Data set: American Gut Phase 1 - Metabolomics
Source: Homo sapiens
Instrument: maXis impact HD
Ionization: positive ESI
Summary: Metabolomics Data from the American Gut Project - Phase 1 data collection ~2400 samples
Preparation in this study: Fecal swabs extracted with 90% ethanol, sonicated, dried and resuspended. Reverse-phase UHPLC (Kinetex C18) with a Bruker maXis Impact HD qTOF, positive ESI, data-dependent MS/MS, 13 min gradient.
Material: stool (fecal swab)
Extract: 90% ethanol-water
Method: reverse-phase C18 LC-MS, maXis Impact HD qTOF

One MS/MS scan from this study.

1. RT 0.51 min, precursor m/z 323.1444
84.0445 [14] [C4H6NO+];
90.0557 [4];
96.0428 [49] [C5H6NO+];
98.0605 [5];
102.0381 [5];
116.0716 [10];
126.0547 [100] [C6H8NO2+ loss of C6H15NO6];
127.0337 [7];
127.0557 [4];
132.1020 [11] [C6H14NO2+ loss of C6H9NO6];
142.0519 [5];
142.0832 [4];
144.0645 [47] [C6H10NO3+ loss of C6H13NO5];
144.1224 [5];
145.0658 [10];
149.0107 [5];
150.0915 [4];
152.0706 [13] [C8H10NO2+ loss of C4H13NO6];
157.0628 [6];
162.0776 [28] [C9H10N2O+•];
166.0582 [6];
175.9893 [5];
176.1132 [6];
183.0819 [5];
185.0366 [4];
193.0667 [4];
226.0781 [5];
250.0415 [4];
251.1087 [5];
257.1113 [5] [C11H17N2O5+ loss of CH6O3];
273.0847 [5];
287.1241 [21];
305.1353 [49];
306.1422 [13];
307.1333 [10];
323.1445 [74] [C12H23N2O8+ precursor]

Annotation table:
1 (323.1444): Composition C12H23N2O8+; not identified further.
